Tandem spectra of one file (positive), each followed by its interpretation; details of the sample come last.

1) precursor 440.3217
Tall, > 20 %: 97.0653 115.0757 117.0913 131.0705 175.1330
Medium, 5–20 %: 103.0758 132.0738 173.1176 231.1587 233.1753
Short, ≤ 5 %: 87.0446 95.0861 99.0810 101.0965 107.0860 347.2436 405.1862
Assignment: C21H46NO8+; most likely C21H42O8 as [M+NH4]+. No structure assigned. Estimated probability 0.96. Retention time: 429 s.
Annotated peaks: 233.1753 C12H25O4+; 231.1587 C12H23O4+; 175.1330 C9H19O3+; 173.1176 C9H17O3+; 131.0705 C6H11O3+; 117.0913 C6H13O2+; 115.0757 C6H11O2+; 103.0758 C5H11O2+; 99.0810 C6H11O+; 97.0653 C6H9O+
Chance of each structure for C21H42O8 [M+NH4]+: CC(O)COC(C)COC(C)COC(C)COC(C)COC(C)COCC1CO1 (in silico): 0.13; other: 0.87

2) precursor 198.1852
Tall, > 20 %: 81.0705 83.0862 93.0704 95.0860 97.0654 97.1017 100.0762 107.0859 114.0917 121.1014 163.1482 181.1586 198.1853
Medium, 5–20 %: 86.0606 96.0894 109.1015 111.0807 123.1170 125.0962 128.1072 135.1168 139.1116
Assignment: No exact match. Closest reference: 3-hydroxylauric acid, CCCCCCCCCC(O)CC(=O)O ([M+H-H2O]+ 199.1693), shifted by -0.9840 (+HN -O). 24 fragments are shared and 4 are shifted. Ion formula C12H24NO+. Likely change: O replaced by NH (such as acid to amide). The link is tentative. Retention time: 431 s.
Annotated peaks: 198.1853 precursor; 181.1586 C12H21O+ (NH3 lost); 163.1482 C12H19+ (H2O + NH3 lost); 139.1116 C9H15O+ (C3H9N lost); 135.1168 C10H15+ (C2H9NO lost); 128.1072 C7H14NO+ (C5H10 lost); 125.0962 C8H13O+ (C4H11N lost); 123.1170 C9H15+ (C3H9NO lost); 121.1014 C9H13+ (C3H11NO lost); 114.0917 C6H12NO+ (C6H12 lost); 111.0807 C7H11O+ (C5H13N lost); 109.1015 C8H13+ (C4H11NO lost); 107.0859 C8H11+ (C4H13NO lost); 100.0762 C5H10NO+ (C7H14 lost); 97.1017 C7H13+; 97.0654 C6H9O+; 95.0860 C7H11+; 93.0704 C7H9+; 86.0606 C4H8NO+; 83.0862 C6H11+; 81.0705 C6H9+

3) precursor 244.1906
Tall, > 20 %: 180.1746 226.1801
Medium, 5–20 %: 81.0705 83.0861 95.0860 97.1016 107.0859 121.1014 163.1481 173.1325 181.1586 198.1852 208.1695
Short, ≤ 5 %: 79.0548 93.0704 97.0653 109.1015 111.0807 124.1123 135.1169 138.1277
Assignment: C13H26NO3+; most likely C13H25NO3 as [M+H]+. No structure assigned. Class: Fatty Acyls. Estimated probability 0.99. Retention time: 432 s.
Annotated peaks: 226.1801 C13H24NO2+ (H2O lost); 208.1695 C13H22NO+ (2 H2O lost); 198.1852 C12H24NO+ (CH2O2 lost); 181.1586 C12H21O+ (CH5NO2 lost); 180.1746 C12H22N+ (CH2O2 + H2O lost); 173.1325 C13H17+ (H9NO3 lost); 163.1481 C12H19+ (CH7NO3 lost); 121.1014 C9H13+; 107.0859 C8H11+; 97.1016 C7H13+; 95.0860 C7H11+; 93.0704 C7H9+; 83.0861 C6H11+; 81.0705 C6H9+
Chance of each structure for C13H25NO3 [M+H]+: 13-amino-13-oxotridecanoic acid, NC(=O)CCCCCCCCCCCC(=O)O (in silico): 0.21; other: 0.79

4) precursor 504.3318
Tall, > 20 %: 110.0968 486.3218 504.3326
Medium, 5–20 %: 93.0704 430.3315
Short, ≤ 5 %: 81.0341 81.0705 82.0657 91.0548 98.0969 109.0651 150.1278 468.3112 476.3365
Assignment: The ion is C29H46NO6+. Estimated probability 0.99. Retention time: 434 s.
Annotated peaks: 504.3326 precursor; 486.3218 C29H44NO5+ (H2O lost); 430.3315 C27H44NO3+ (C2H2O3 lost); 110.0968 C7H12N+; 98.0969 C6H12N+; 93.0704 C7H9+

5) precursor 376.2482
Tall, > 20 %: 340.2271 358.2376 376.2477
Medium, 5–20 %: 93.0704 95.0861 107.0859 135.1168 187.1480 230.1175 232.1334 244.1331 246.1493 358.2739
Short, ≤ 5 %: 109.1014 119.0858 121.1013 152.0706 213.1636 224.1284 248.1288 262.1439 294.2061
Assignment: The ion is C22H34NO4+. Estimated probability 1.00. Retention time: 436 s.
Annotated peaks: 376.2477 precursor; 358.2376 C22H32NO3+ (H2O lost); 340.2271 C22H30NO2+ (2 H2O lost); 262.1439 C15H20NO3+; 248.1288 C14H18NO3+; 246.1493 C15H20NO2+; 244.1331 C15H18NO2+; 232.1334 C14H18NO2+; 230.1175 C14H16NO2+; 224.1284 C12H18NO3+; 213.1636 C16H21+; 187.1480 C14H19+; 152.0706 C8H10NO2+; 135.1168 C10H15+; 119.0858 C9H11+; 107.0859 C8H11+; 95.0861 C7H11+; 93.0704 C7H9+

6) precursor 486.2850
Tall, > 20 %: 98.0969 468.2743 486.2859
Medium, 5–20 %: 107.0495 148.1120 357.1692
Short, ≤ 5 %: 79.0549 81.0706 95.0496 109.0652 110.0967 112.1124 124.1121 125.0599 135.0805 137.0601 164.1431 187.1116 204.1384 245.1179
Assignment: The ion is C28H40NO6+. Estimated probability 1.00. Retention time: 436 s.
Annotated peaks: 486.2859 precursor; 468.2743 C28H38NO5+ (H2O lost); 148.1120 C10H14N+; 107.0495 C7H7O+; 98.0969 C6H12N+

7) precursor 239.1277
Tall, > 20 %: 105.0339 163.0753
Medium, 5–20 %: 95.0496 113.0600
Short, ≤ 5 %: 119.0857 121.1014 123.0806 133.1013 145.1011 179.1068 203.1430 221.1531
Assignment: C13H19O4+; most likely C13H18O4 as [M+H]+. No structure assigned. Class: Benzene and substituted derivatives. Estimated probability 0.99. Retention time: 437 s.
Annotated peaks: 163.0753 C10H11O2+ (C3H8O2 lost); 121.1014 C9H13+; 113.0600 C6H9O2+; 105.0339 C7H5O+; 95.0496 C6H7O+

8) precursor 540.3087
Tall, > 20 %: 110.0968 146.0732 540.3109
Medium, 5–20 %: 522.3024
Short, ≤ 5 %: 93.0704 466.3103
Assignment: Unassigned. Retention time: 439 s.

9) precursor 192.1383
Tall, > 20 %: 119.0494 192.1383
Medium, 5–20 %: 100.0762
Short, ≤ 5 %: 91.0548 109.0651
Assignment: DEET, CCN(CC)C(=O)c1cccc(C)c1 or a close isomer (C12H17NO, [M+H]+). Estimated probability 0.95. Retention time: 442 s.
Annotated peaks: 192.1383 precursor; 119.0494 C8H7O+ (C4H11N lost); 100.0762 C5H10NO+ (C7H8 lost); 91.0548 C7H7+
Chance of each structure for C12H17NO [M+H]+: DEET, CCN(CC)C(=O)c1cccc(C)c1: 0.47; other: 0.53

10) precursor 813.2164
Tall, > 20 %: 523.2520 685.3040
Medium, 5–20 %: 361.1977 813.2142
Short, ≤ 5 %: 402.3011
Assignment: No annotation. Retention time: 444 s.

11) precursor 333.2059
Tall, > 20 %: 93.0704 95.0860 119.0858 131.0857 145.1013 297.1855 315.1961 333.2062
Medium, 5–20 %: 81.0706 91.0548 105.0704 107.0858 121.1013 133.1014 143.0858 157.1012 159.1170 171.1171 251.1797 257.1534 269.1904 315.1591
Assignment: C20H29O4+; most likely C20H28O4 as [M+H]+. No structure assigned. Estimated probability 0.71. Retention time: 448 s.
Annotated peaks: 333.2062 precursor; 315.1961 C20H27O3+ (H2O lost); 297.1855 C20H25O2+ (2 H2O lost); 269.1904 C19H25O+ (CH2O2 + H2O lost); 257.1534 C17H21O2+ (C3H8O2 lost); 251.1797 C19H23+ (CH6O4 lost); 171.1171 C13H15+; 159.1170 C12H15+; 157.1012 C12H13+; 145.1013 C11H13+; 143.0858 C11H11+; 133.1014 C10H13+; 131.0857 C10H11+; 121.1013 C9H13+; 119.0858 C9H11+; 107.0858 C8H11+; 105.0704 C8H9+; 95.0860 C7H11+; 93.0704 C7H9+; 91.0548 C7H7+; 81.0706 C6H9+
Chance of each structure: Andrographolide, C=C1CCC2C(C)(CO)C(O)CCC2(C)C1CC=C1C(=O)OCC1O as [M+H-H2O]+: 0.15; C=C1CCC2C(C)(CO)C(O)CCC2(C)C1C=CC1=CCOC1=O as [M+H]+: 0.05; other: 0.80

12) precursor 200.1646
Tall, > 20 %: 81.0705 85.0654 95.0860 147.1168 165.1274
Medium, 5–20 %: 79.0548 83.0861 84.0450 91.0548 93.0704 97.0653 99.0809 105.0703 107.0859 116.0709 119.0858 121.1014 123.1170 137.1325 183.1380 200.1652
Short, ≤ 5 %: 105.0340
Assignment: The ion is C11H22NO2+. Estimated probability 0.96. Retention time: 450 s.
Annotated peaks: 200.1652 precursor; 183.1380 C11H19O2+ (NH3 lost); 165.1274 C11H17O+ (H2O + NH3 lost); 147.1168 C11H15+ (2 H2O + NH3 lost); 137.1325 C10H17+ (CH5NO2 lost); 123.1170 C9H15+ (C2H7NO2 lost); 121.1014 C9H13+ (C2H9NO2 lost); 119.0858 C9H11+ (C2H11NO2 lost); 116.0709 C5H10NO2+ (C6H12 lost); 107.0859 C8H11+ (C3H11NO2 lost); 105.0703 C8H9+ (C3H13NO2 lost); 99.0809 C6H11O+; 97.0653 C6H9O+; 95.0860 C7H11+; 93.0704 C7H9+; 91.0548 C7H7+; 85.0654 C5H9O+; 84.0450 C4H6NO+; 83.0861 C6H11+; 81.0705 C6H9+; 79.0548 C6H7+

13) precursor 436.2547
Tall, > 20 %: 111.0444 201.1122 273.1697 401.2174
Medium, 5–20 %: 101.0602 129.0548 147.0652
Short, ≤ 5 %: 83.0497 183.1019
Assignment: The ion is C20H38NO9+. Class: Hydroxy acids and derivatives. Estimated probability 1.00. Retention time: 452 s.
Annotated peaks: 401.2174 C20H33O8+ (H2O + NH3 lost); 273.1697 C14H25O5+; 201.1122 C10H17O4+; 147.0652 C6H11O4+; 129.0548 C6H9O3+; 111.0444 C6H7O2+; 101.0602 C5H9O2+

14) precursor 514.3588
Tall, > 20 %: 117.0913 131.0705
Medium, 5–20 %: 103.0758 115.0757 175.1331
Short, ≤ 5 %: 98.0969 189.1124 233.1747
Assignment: C24H52NO10+; most likely C24H48O10 as [M+NH4]+. No structure assigned. Class: Organooxygen compounds. Estimated probability 0.98. Retention time: 455 s.
Annotated peaks: 175.1331 C9H19O3+; 131.0705 C6H11O3+; 117.0913 C6H13O2+; 115.0757 C6H11O2+; 103.0758 C5H11O2+
Chance of each structure for C24H48O10 [M+NH4]+: CC(O)COC(C)COC(C)COC(C)COC(C)COC(C)COC(C)COC(C)C(=O)O (in silico): 0.13; CC(O)COC(C)COC(C)COC(C)COC(C)COC(C)COC(C)COCCC(=O)O: 0.10; CC(O)COC(C)COC(C)COC(C)C(=O)OC(C)COC(C)COC(C)COC(C)CO: 0.04; other: 0.73

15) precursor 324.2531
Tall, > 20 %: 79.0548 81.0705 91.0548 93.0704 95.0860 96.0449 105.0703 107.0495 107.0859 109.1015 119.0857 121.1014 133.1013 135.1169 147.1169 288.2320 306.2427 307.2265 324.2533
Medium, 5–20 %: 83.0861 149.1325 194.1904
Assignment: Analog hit: rosiptor | C=C1CCC2C(CN)C(C3(C)CCC(O)CC3CO)CCC12C | [M+H]+ | delta +1.9793 | +O -CH2. 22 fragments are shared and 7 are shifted. Formula C19H33NO3, [M+H]+. The link is tentative. Retention time: 458 s.
Annotated peaks: 324.2533 precursor; 306.2427 C19H32NO2+ (H2O lost); 288.2320 C19H30NO+ (2 H2O lost); 149.1325 C11H17+; 147.1169 C11H15+; 135.1169 C10H15+; 133.1013 C10H13+; 121.1014 C9H13+; 119.0857 C9H11+; 109.1015 C8H13+; 107.0859 C8H11+; 107.0495 C7H7O+; 105.0703 C8H9+; 95.0860 C7H11+; 93.0704 C7H9+; 91.0548 C7H7+; 83.0861 C6H11+; 81.0705 C6H9+; 79.0548 C6H7+

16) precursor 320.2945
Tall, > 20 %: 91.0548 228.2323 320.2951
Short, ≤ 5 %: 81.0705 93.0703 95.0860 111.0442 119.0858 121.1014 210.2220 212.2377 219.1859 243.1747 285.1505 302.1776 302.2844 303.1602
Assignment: The ion is C21H38NO+. Class: Benzene and substituted derivatives. Estimated probability 1.00. Retention time: 460 s.
Annotated peaks: 320.2951 precursor; 228.2323 C14H30NO+ (C7H8 lost); 212.2377 C14H30N+; 91.0548 C7H7+
Chance of each structure for C21H38NO [M]+: benzyl-(2-hydroxydodecyl)-dimethylazanium, CCCCCCCCCCC(O)C[N+](C)(C)Cc1ccccc1: 0.18; benzyl-(12-hydroxydodecyl)-dimethylazanium, C[N+](C)(CCCCCCCCCCCCO)Cc1ccccc1: 0.12; benzyl-(11-hydroxydodecyl)-dimethylazanium, CC(O)CCCCCCCCCC[N+](C)(C)Cc1ccccc1: 0.05; other: 0.65

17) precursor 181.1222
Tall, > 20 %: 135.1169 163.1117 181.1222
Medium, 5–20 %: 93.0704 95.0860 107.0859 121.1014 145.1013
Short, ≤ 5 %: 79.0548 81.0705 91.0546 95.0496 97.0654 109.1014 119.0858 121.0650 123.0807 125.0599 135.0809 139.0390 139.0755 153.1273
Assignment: Putatively Dihydroactinidiolide (C11H16O2, [M+H]+): CC1(C)CCCC2(C)OC(=O)C=C12. Compound class: Organoheterocyclic compounds > Benzofurans. Retention time: 462 s.
Annotated peaks: 181.1222 precursor; 163.1117 C11H15O+ (H2O lost); 153.1273 C10H17O+ (CO lost); 145.1013 C11H13+ (2 H2O lost); 139.0755 C8H11O2+ (C3H6 lost); 135.1169 C10H15+ (CH2O2 lost); 125.0599 C7H9O2+ (C4H8 lost); 123.0807 C8H11O+ (C3H6O lost); 121.1014 C9H13+ (C2H4O2 lost); 121.0650 C8H9O+ (C3H8O lost); 119.0858 C9H11+ (C2H6O2 lost); 109.1014 C8H13+ (C3H4O2 lost); 107.0859 C8H11+ (C3H6O2 lost); 97.0654 C6H9O+ (C5H8O lost); 95.0860 C7H11+ (C4H6O2 lost); 93.0704 C7H9+ (C4H8O2 lost); 91.0546 C7H7+ (C4H10O2 lost); 81.0705 C6H9+; 79.0548 C6H7+

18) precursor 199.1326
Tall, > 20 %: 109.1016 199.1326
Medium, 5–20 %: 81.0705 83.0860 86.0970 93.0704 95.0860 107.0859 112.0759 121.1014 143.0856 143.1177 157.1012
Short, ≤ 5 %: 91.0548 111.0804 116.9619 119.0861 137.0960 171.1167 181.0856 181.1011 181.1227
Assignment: The ion is best explained as C11H19O3+. Retention time: 463 s.
Annotated peaks: 199.1326 precursor; 181.1227 C11H17O2+ (H2O lost); 137.0960 C9H13O+ (C2H6O2 lost); 121.1014 C9H13+ (C2H6O3 lost); 119.0861 C9H11+ (C2H8O3 lost); 111.0804 C7H11O+ (C4H8O2 lost); 109.1016 C8H13+ (C3H6O3 lost); 107.0859 C8H11+ (C3H8O3 lost); 95.0860 C7H11+; 93.0704 C7H9+; 91.0548 C7H7+; 83.0860 C6H11+; 81.0705 C6H9+

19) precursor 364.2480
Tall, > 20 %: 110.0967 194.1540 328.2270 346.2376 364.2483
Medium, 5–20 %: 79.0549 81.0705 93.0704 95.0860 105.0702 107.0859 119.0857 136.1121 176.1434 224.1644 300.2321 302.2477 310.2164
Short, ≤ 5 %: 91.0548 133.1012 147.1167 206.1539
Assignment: The ion is C21H34NO4+. Estimated probability 1.00. Retention time: 466 s.
Annotated peaks: 364.2483 precursor; 346.2376 C21H32NO3+ (H2O lost); 328.2270 C21H30NO2+ (2 H2O lost); 310.2164 C21H28NO+ (3 H2O lost); 302.2477 C20H32NO+ (CH2O3 lost); 300.2321 C20H30NO+ (CH2O2 + H2O lost); 224.1644 C13H22NO2+; 206.1539 C13H20NO+; 194.1540 C12H20NO+; 176.1434 C12H18N+; 147.1167 C11H15+; 136.1121 C9H14N+; 133.1012 C10H13+; 119.0857 C9H11+; 110.0967 C7H12N+; 107.0859 C8H11+; 105.0702 C8H9+; 95.0860 C7H11+; 93.0704 C7H9+; 91.0548 C7H7+; 81.0705 C6H9+; 79.0549 C6H7+

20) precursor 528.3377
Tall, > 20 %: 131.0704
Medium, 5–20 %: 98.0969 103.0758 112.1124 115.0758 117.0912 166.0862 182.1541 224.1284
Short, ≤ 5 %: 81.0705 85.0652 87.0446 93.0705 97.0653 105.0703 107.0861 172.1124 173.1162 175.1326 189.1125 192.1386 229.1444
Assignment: C24H50NO11+; most likely C24H46O11 as [M+NH4]+. No structure assigned. Estimated probability 0.91. Retention time: 469 s.
Annotated peaks: 224.1284 C12H18NO3+; 189.1125 C9H17O4+; 182.1541 C11H20NO+; 175.1326 C9H19O3+; 166.0862 C9H12NO2+; 131.0704 C6H11O3+; 117.0912 C6H13O2+; 115.0758 C6H11O2+; 103.0758 C5H11O2+; 87.0446 C4H7O2+

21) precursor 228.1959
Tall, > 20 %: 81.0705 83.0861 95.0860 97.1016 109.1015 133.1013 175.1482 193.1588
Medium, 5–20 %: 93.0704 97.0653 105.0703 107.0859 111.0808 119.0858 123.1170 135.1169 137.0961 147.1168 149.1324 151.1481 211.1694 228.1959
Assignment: The ion is C13H26NO2+. Estimated probability 1.00. Retention time: 481 s.
Annotated peaks: 228.1959 precursor; 211.1694 C13H23O2+ (NH3 lost); 193.1588 C13H21O+ (H2O + NH3 lost); 175.1482 C13H19+ (2 H2O + NH3 lost); 151.1481 C11H19+ (C2H7NO2 lost); 149.1324 C11H17+ (C2H9NO2 lost); 147.1168 C11H15+ (C2H11NO2 lost); 135.1169 C10H15+ (C3H11NO2 lost); 133.1013 C10H13+ (C3H13NO2 lost); 123.1170 C9H15+; 119.0858 C9H11+; 111.0808 C7H11O+; 109.1015 C8H13+; 107.0859 C8H11+; 105.0703 C8H9+; 97.1016 C7H13+; 97.0653 C6H9O+; 95.0860 C7H11+; 93.0704 C7H9+; 83.0861 C6H11+; 81.0705 C6H9+

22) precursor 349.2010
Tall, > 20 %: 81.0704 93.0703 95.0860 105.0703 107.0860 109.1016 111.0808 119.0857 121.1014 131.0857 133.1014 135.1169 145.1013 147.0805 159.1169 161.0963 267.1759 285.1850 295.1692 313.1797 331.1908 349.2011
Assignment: C20H29O5+; most likely C20H28O5 as [M+H]+. No structure assigned. Estimated probability 0.84. Retention time: 483 s.
Annotated peaks: 349.2011 precursor; 331.1908 C20H27O4+ (H2O lost); 313.1797 C20H25O3+ (2 H2O lost); 295.1692 C20H23O2+ (3 H2O lost); 285.1850 C19H25O2+ (CH2O2 + H2O lost); 267.1759 C19H23O+ (CH6O4 lost); 161.0963 C11H13O+; 159.1169 C12H15+; 147.0805 C10H11O+; 145.1013 C11H13+; 135.1169 C10H15+; 133.1014 C10H13+; 131.0857 C10H11+; 121.1014 C9H13+; 119.0857 C9H11+; 111.0808 C7H11O+; 109.1016 C8H13+; 107.0860 C8H11+; 105.0703 C8H9+; 95.0860 C7H11+; 93.0703 C7H9+; 81.0704 C6H9+

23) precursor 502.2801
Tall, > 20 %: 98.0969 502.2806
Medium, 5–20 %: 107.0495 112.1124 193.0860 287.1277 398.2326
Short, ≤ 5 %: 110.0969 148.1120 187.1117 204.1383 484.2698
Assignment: The ion is C28H40NO7+. Estimated probability 0.95. Retention time: 487 s.
Annotated peaks: 502.2806 precursor; 484.2698 C28H38NO6+ (H2O lost); 398.2326 C24H32NO4+; 287.1277 C17H19O4+; 193.0860 C11H13O3+; 112.1124 C7H14N+; 107.0495 C7H7O+; 98.0969 C6H12N+

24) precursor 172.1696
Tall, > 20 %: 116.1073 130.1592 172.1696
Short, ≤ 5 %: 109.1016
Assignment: C10H22NO+; most likely C10H21NO as [M+H]+. No structure assigned. Class: Carboxylic acids and derivatives. Estimated probability 0.98. Retention time: 490 s.
Annotated peaks: 172.1696 precursor; 130.1592 C8H20N+ (C2H2O lost); 116.1073 C6H14NO+ (C4H8 lost); 109.1016 C8H13+ (C2H9NO lost)
Chance of each structure for C10H21NO [M+H]+: N,N-Dibutylacetamide, CCCCN(CCCC)C(C)=O: 0.17; other: 0.83

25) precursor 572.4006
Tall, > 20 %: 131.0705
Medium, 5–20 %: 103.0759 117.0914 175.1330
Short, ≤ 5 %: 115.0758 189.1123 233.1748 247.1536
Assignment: C27H58NO11+; most likely C27H54O11 as [M+NH4]+. No structure assigned. Estimated probability 0.99. Retention time: 493 s.
Annotated peaks: 189.1123 C9H17O4+; 175.1330 C9H19O3+; 131.0705 C6H11O3+; 117.0914 C6H13O2+; 115.0758 C6H11O2+; 103.0759 C5H11O2+
Chance of each structure for C27H54O11 [M+NH4]+: CC(O)COC(C)COC(C)COC(C)COC(C)COC(C)COC(C)COC(C)COC(C)C(=O)O (in silico): 0.21; CC(O)COC(C)COC(C)COC(C)C(=O)OC(C)COC(C)COC(C)COC(C)COC(C)CO: 0.06; CC(O)COC(C)COC(C)COC(C)COC(C)COC(C)COC(C)COC(C)COCCC(=O)O: 0.04; other: 0.69

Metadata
Source given for the study: environmental samples
MS platform: Q Exactive
Preparation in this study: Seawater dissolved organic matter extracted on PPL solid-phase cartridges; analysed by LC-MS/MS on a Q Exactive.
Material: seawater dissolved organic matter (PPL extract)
Setting: coastal survey (SMART)
Extract: PPL solid phase extraction
Data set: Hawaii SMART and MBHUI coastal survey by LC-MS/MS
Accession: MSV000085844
